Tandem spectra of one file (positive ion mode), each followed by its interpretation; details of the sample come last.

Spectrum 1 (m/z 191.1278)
55.0545=20;57.0702=56 <C4H9+>;73.0284=999 <C3H5O2+>;89.0602=27;139.9826=27;167.9771=50
ID: Ion C9H19O4+, likely [M+H]+ of C9H18O4; structure open. Likely class: Carboxylic acids and derivatives. Elutes at 12.8 min. CE 30.
Ranked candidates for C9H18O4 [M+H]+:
  2-(2-butoxyethoxy)ethyl formate, CCCCOCCOCCOC=O: 0.26
  other: 0.74

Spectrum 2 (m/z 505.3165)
86.0966=245;95.0856=168 <C7H11+>;107.0858=156 <C8H11+>;119.0855=184 <C9H11+>;120.0804=146;131.0848=146 <C10H11+>;133.1018=147 <C10H13+>;145.1015=289 <C11H13+>;147.1164=149 <C11H15+>;159.1170=291 <C12H15+>;161.1328=159 <C12H17+>;171.1175=227 <C13H15+>;173.1331=141 <C13H17+>;177.1278=138 <C12H17O+>;185.1334=160 <C14H17+>;191.1427=134 <C13H19O+>;197.1328=470 <C15H17+>;199.1483=170 <C15H19+>;217.1570=130;243.1383=146 <C16H19O2+>;261.1492=999 <C16H21O3+>;301.1803=571 <C19H25O3+>;385.2748=241 <C25H37O3+>;433.2745=212 <C29H37O3+>;451.2850=165 <C29H39O4+>;469.2943=216 <C29H41O5+>;487.3060=416 <C29H43O6+>;505.3209=358 <C29H45O7+ (precursor)>
ID: The ion is best explained as C29H45O7+. Elutes at 12.8 min. CE 30.

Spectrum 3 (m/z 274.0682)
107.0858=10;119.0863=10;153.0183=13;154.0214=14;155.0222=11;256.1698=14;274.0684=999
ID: Not annotated. Elutes at 12.8 min. CE 30.

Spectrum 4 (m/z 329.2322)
67.0543=545 <C5H7+>;69.0700=237 <C5H9+>;71.0493=444 <C4H7O+>;79.0545=299 <C6H7+>;81.0704=467 <C6H9+>;83.0494=208 <C5H7O+>;83.0860=212 <C6H11+>;91.0547=393 <C7H7+>;93.0702=609 <C7H9+>;95.0862=235 <C7H11+>;97.0649=263 <C6H9O+>;97.1011=176 <C7H13+>;105.0701=242 <C8H9+>;107.0855=338 <C8H11+>;109.1009=273 <C8H13+>;119.0862=305 <C9H11+>;121.1010=366 <C9H13+>;125.0962=178 <C8H13O+>;129.9899=157;131.0853=340 <C10H11+>;133.1018=192 <C10H13+>;137.0957=168 <C9H13O+>;149.0958=203 <C10H13O+>;185.1157=170;203.1282=282 <C10H19O4+>;211.9370=159;275.2011=999 <C18H27O2+>;293.2111=539 <C18H29O3+>
ID: The ion is C18H33O5+. Elutes at 12.9 min. CE 30.

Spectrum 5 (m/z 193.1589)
67.0541=18;69.0698=28;81.0701=16;93.0700=16;95.0856=34 <C7H11+>;107.9602=20;107.9667=89;109.1011=46 <C8H13+>;119.0852=20;121.1014=20;123.0804=19;133.1013=17;135.1167=40 <C10H15+>;137.0962=790 <C9H13O+>;147.1160=18;151.1117=24;170.9730=23;175.1123=34;175.1483=93 <C13H19+>;193.1589=999 <C13H21O+ (precursor)>
ID: The ion is C13H21O+. Elutes at 13.0 min. CE 30.

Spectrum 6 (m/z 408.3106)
96.0448=69;149.9704=70;161.1320=91 <C12H17+>;199.1474=73 <C15H19+>;247.1688=93 <C16H23O2+>;337.2527=130 <C24H33O+>;355.2629=510 <C24H35O2+>;373.2735=999 <C24H37O3+>;408.3159=135 <C24H42NO4+ (precursor)>
ID: The ion is C24H42NO4+. Likely class: Steroids and steroid derivatives. Elutes at 12.8 min. CE 30.

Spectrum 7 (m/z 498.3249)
90.0374=75 <C3H8NS+>;95.0858=35;98.0600=47 <C5H8NO+>;105.0703=25;107.0857=31;108.0478=893 <C3H10NOS+>;121.1008=24;126.0221=246 <C2H8NO3S+>;145.1007=24;159.1170=31;161.1322=57 <C12H17+>;177.1275=27;189.1276=31;199.1488=40 <C15H19+>;208.0646=30;213.1643=29;295.2315=27;319.2412=109;337.2530=225 <C24H33O+>;355.2626=83 <C24H35O2+>;380.2943=138 <C26H38NO+>;398.3061=625 <C26H40NO2+>;416.3165=677 <C26H42NO3+>;434.3271=999 <C26H44NO4+>;444.2925=155 <C27H42NO2S+>;462.3106=760;480.3236=412;498.3281=497 <C27H48NO5S+ (precursor)>
ID: Ion C27H48NO5S+, likely [M+H]+ of C27H47NO5S; structure open. Likely class: Steroids and steroid derivatives. Elutes at 12.8 min. CE 30.
Ranked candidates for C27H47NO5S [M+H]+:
  CC(CCC(=O)NCCS(C)=O)C1CCC2C3C(O)CC4CC(O)CCC4(C)C3CC(O)C12C: 0.19
  CC(CCC(=O)NCCS(C)=O)C1CCC2C3C(O)C(O)C4CC(O)CCC4(C)C3CCC12C (in silico): 0.11
  other: 0.70

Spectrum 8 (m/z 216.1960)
55.0545=232 <C4H7+>;57.0702=132 <C4H9+>;67.0543=69 <C5H7+>;69.0700=271 <C5H9+>;71.0856=84 <C5H11+>;81.0704=285 <C6H9+>;83.0861=491 <C6H11+>;85.0653=64 <C5H9O+>;93.0701=110 <C7H9+>;95.0858=161 <C7H11+>;97.0650=160 <C6H9O+>;97.1014=389 <C7H13+>;100.0759=68 <C5H10NO+>;107.0856=242 <C8H11+>;109.1012=111 <C8H13+>;111.0804=164 <C7H11O+>;114.0915=71 <C6H12NO+>;115.0753=49 <C6H11O2+>;121.1012=219 <C9H13+>;123.1167=61 <C9H15+>;125.0962=149;135.1169=63 <C10H15+>;139.1122=72 <C9H15O+>;163.1483=999 <C12H19+>;181.1588=749 <C12H21O+>;198.1856=424 <C12H24NO+>;199.1696=96 <C12H23O2+>;216.1962=287 <C12H26NO2+ (precursor)>
ID: The ion is C12H26NO2+. Elutes at 13.0 min. CE 30.

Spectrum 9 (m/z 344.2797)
55.0546=38;57.0702=134 <C4H9+>;60.0447=82 <C2H6NO+>;67.0544=34;69.0701=51 <C5H9+>;81.0705=60 <C6H9+>;82.0657=236 <C5H8N+>;83.0861=46 <C6H11+>;84.0812=41 <C5H10N+>;91.0545=40 <C7H7+>;93.0704=50 <C7H9+>;94.0655=58 <C6H8N+>;95.0856=37;97.1015=57 <C7H13+>;107.0855=38;109.1012=32;110.0599=34;112.0758=55 <C6H10NO+>;119.0856=35;131.0857=32;136.1125=37;181.1591=44 <C12H21O+>;255.2110=33;273.2211=50 <C19H29O+>;278.2477=73 <C18H32NO+>;290.2482=125 <C19H32NO+>;308.2587=999 <C19H34NO2+>;326.2690=129 <C19H36NO3+>
ID: The ion is C19H38NO4+. Elutes at 12.7 min. CE 30.

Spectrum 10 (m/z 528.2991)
81.0705=22;95.0861=22;107.0857=23;119.0856=28 <C9H11+>;138.0221=107;145.1016=22 <C11H13+>;156.0326=517 <C3H10NO4S+>;157.1017=23 <C12H13+>;159.1172=40 <C12H15+>;171.1168=28;185.1334=24 <C14H17+>;199.1484=46 <C15H19+>;209.1326=130 <C16H17+>;211.1475=23 <C16H19+>;213.1640=66 <C16H21+>;225.1654=25;227.1434=118 <C16H19O+>;227.1797=37 <C17H23+>;238.0748=44 <C8H16NO5S+>;241.1950=30 <C18H25+>;295.2417=30 <C22H31+>;319.2427=202 <C24H31+>;337.2526=487 <C24H33O+>;474.2696=20;492.2782=999 <C27H42NO5S+>;492.3634=22;510.2883=73;528.2974=33 <C27H46NO7S+ (precursor)>
ID: Level 3: related to the [M+H-H2O]+ ion of Taurocholic acid, CC(CCC(=O)NCCS(=O)(=O)O)C1CCC2C3C(O)CC4CC(O)CCC4(C)C3CC(O)C12C, with +CH2O (+30.0106 Da). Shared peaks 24, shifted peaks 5. Ion formula C27H46NO7S+. Treat the relationship as a lead only. Elutes at 13.0 min. CE 30.

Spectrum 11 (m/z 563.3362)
138.0220=53;156.0327=347 <C3H10NO4S+>;199.1482=28 <C15H19+>;208.2050=31;209.1323=87;213.1636=48 <C16H21+>;227.1433=63 <C16H19O+>;227.1792=28;238.0741=43 <C8H16NO5S+>;319.2423=138;337.2530=253;492.2783=999 <C27H42NO5S+>;510.2894=304 <C27H44NO6S+>;528.2993=127 <C27H46NO7S+>;546.3085=63
ID: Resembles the [M+NH4]+ spectrum of Cys-CA (CC(CCC(=O)NC(CS)C(=O)O)C1CCC2C3C(O)CC4CC(O)CCC4(C)C3CC(O)C12C, m/z 529.3306); the precursor differs by +H2O2. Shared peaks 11, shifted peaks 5. Ion C27H51N2O8S+, neutral C27H47NO8S. The link is tentative. Elutes at 13.0 min. CE 30.

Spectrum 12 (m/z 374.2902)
62.0604=33;70.0651=55 <C4H8N+>;88.0761=999 <C4H10NO+>;146.0925=32;188.1646=536 <C10H22NO2+>;216.1596=54 <C11H22NO3+>;275.2020=38;293.2108=37;295.2256=45;374.2903=590 <C20H40NO5+ (precursor)>
ID: Ion C20H40NO5+, likely [M+H]+ of C20H39NO5; structure open. Elutes at 12.9 min. CE 30.

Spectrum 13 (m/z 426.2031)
70.0651=69 <C4H8N+>;84.0813=999 <C5H10N+>;86.0970=470 <C5H12N+>;108.8715=27;120.0809=67 <C8H10N+>;126.0915=102 <C7H12NO+>;132.1021=93 <C6H14NO2+>;141.1016=31;165.0917=53 <C10H13O2+>;169.0974=49 <C8H13N2O2+>;182.0970=91 <C13H12N+>;210.0917=220 <C14H12NO+>;225.1021=41 <C14H13N2O+>;227.1198=33;236.1761=79 <C13H22N3O+>;267.0003=28;293.1644=159 <C19H21N2O+>;310.1920=82 <C19H24N3O+>;320.1763=85 <C20H22N3O+>;338.1864=664 <C20H24N3O2+>;352.2015=286 <C21H26N3O2+>;356.1949=46;380.1972=779 <C22H26N3O3+>;384.1912=217 <C21H26N3O4+>;398.2076=201 <C22H28N3O4+>;408.1932=144 <C23H26N3O4+>;408.2904=30;426.2007=314 <C23H28N3O5+ (precursor)>
ID: The ion is C23H28N3O5+. Elutes at 12.8 min. CE 30.

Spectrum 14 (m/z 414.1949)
69.0699=64 <C5H9+>;81.0703=25;84.0522=24;109.1010=52 <C8H13+>;111.1166=55 <C8H15+>;123.1170=52 <C9H15+>;126.0220=356 <C2H8NO3S+>;133.1011=29;139.1116=104 <C9H15O+>;151.0756=999 <C9H11O2+>;151.1121=54 <C10H15O+>;161.1328=36;163.0751=127 <C10H11O2+>;170.0969=35;177.0919=30;189.0908=38;191.1070=191 <C12H15O2+>;238.9768=24;264.1265=482 <C11H22NO4S+>;271.1691=26;276.1269=424 <C12H22NO4S+>;281.1646=61;289.1798=205 <C18H25O3+>;396.1862=45;414.1931=251 <C20H32NO6S+ (precursor)>
ID: Ion C20H32NO6S+, likely [M+H]+ of C20H31NO6S; structure open. Likely class: Benzopyrans. Elutes at 12.9 min. CE 30.
Ranked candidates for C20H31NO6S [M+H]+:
  Cc1c(O)cc2c(c1C)OC(C)(CCCC(C)C(=O)NCCS(=O)(=O)O)CC2 (in silico): 0.21
  other: 0.79

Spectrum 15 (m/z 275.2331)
81.0707=38;93.0701=26;109.1008=25;137.0599=139 <C8H9O2+>;147.0444=105;149.1326=30;159.1149=26;165.0552=175;166.1591=76 <C11H20N+>;194.1541=58 <C12H20NO+>;212.1645=999 <C12H22NO2+>;222.9169=28;229.0868=24;230.1751=197 <C12H24NO3+>
ID: Ion C14H31N2O3+, likely [M+NH4]+ of C14H27NO3; structure open. Elutes at 12.7 min. CE 30.
Ranked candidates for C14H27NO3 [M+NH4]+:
  12-(dimethylamino)-12-oxododecanoic acid, CN(C)C(=O)CCCCCCCCCCC(=O)O: 0.24
  12-(ethylamino)-12-oxododecanoic acid, CCNC(=O)CCCCCCCCCCC(=O)O: 0.21
  N-Lauroylglycine, CCCCCCCCCCCC(=O)NCC(=O)O: 0.03
  other: 0.52

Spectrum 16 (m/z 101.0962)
55.0545=988 <C4H7+>;57.0703=270 <C4H9+>;59.0493=549 <C3H7O+>;75.9095=136;83.0860=999 <C6H11+>;83.9148=149;101.0964=159 <C6H13O+ (precursor)>
ID: Ion C6H13O+, likely [M+H]+ of C6H12O; structure open. Elutes at 12.9 min. CE 30.
Ranked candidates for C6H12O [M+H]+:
  Ethyl isopropyl ketone, CCC(=O)C(C)C: 0.12
  Methyl isobutyl ketone, CC(=O)CC(C)C: 0.03
  other: 0.85

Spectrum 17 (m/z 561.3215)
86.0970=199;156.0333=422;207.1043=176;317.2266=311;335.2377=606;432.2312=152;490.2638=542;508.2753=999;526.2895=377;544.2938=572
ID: No confident match or formula. Elutes at 12.8 min. CE 30.

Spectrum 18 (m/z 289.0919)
56.0760=62;81.0339=229 <C5H5O+>;103.0391=374 <C4H7O3+>;109.0282=358 <C6H5O2+>;127.0390=999 <C6H7O3+>;143.0594=60;169.0500=445 <C8H9O4+>;188.9313=51;205.0984=59;229.0693=140
ID: The ion is C12H17O8+. Elutes at 12.9 min. CE 30.

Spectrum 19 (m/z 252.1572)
90.0775=24;104.1071=148 <C5H14NO+>;136.0619=29;252.1586=999 <C12H23NNaO3+ (precursor)>
ID: Ion C12H23NNaO3+, likely [M+Na]+ of C12H23NO3; structure open. Likely class: Fatty Acyls. Another ion of the same compound would help confirm this. Elutes at 12.7 min. CE 30.

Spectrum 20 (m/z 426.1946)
93.0700=21;95.0857=25;97.1014=39;109.1011=39;121.1013=23;125.0963=40;126.0221=104 <C2H8NO3S+>;149.0962=80 <C10H13O+>;165.0912=999 <C10H13O2+>;177.0912=87 <C11H13O2+>;189.0915=68 <C12H13O2+>;191.1067=43 <C12H15O2+>;199.1121=24;203.1068=213 <C13H15O2+>;205.1223=68 <C13H17O2+>;208.0641=93 <C7H14NO4S+>;217.1233=29;227.1423=27;250.1104=22;255.1751=36;262.1114=27;273.1487=66 <C17H21O3+>;273.1851=77 <C18H25O2+>;283.1693=200 <C19H23O2+>;301.1801=508 <C19H25O3+>;408.1860=52;426.1946=587 <C21H32NO6S+ (precursor)>
ID: The ion is C21H32NO6S+. Elutes at 12.8 min. CE 30.

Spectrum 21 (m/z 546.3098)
138.0221=75;156.0326=373 <C3H10NO4S+>;159.1172=24 <C12H15+>;199.1484=40 <C15H19+>;209.1327=90 <C16H17+>;211.1489=21 <C16H19+>;213.1641=46 <C16H21+>;225.1642=21 <C17H21+>;227.1431=67 <C16H19O+>;227.1801=33 <C17H23+>;238.0743=45 <C8H16NO5S+>;295.2429=22 <C22H31+>;319.2423=141 <C24H31+>;337.2527=366 <C24H33O+>;474.2722=20;492.2780=999 <C27H42NO5S+>;510.2882=100 <C27H44NO6S+>
ID: Level 3: related to the [M+H]+ ion of a known compound, CC(CCC(=O)NC(CS(=O)(=O)O)C(=O)O)C1CCC2C3C(O)CC4CC(O)CCC4(C)C3CC(O)C12C, with +H2 -O (-13.9793 Da). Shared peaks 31, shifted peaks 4. So [M+H]+ of C27H47NO8S. Most simply a carbonyl reduced to CH2, position undetermined. The scaffold is a hypothesis. Elutes at 13.0 min. CE 30.

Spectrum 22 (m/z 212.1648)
55.0546=59 <C4H7+>;57.0701=60 <C4H9+>;67.0544=100 <C5H7+>;69.0700=191 <C5H9+>;71.0491=27 <C4H7O+>;79.0544=27 <C6H7+>;81.0705=126 <C6H9+>;83.0861=210 <C6H11+>;86.0604=41;93.0704=108 <C7H9+>;95.0856=63 <C7H11+>;96.0813=26 <C6H10N+>;97.0649=52 <C6H9O+>;100.0758=51;107.0857=94 <C8H11+>;109.1017=33 <C8H13+>;111.0802=62 <C7H11O+>;114.0910=67 <C6H12NO+>;121.1012=67 <C9H13+>;135.1167=31 <C10H15+>;149.1328=347 <C11H17+>;159.1173=49 <C12H15+>;166.1592=411 <C11H20N+>;167.1433=130 <C11H19O+>;177.1283=28;184.1696=142;194.1541=135;212.1646=999 <C12H22NO2+ (precursor)>
ID: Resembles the [M+H-H2O]+ spectrum of Dodecanedioic acid (O=C(O)CCCCCCCCCCC(=O)O, m/z 213.1485); the precursor differs by +HN -O. 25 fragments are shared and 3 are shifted. Ion formula C12H22NO2+. The formula is firmer than the structure. Elutes at 12.7 min. CE 30.

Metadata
Instrument: Thermo Q Exactive Orbitrap
Run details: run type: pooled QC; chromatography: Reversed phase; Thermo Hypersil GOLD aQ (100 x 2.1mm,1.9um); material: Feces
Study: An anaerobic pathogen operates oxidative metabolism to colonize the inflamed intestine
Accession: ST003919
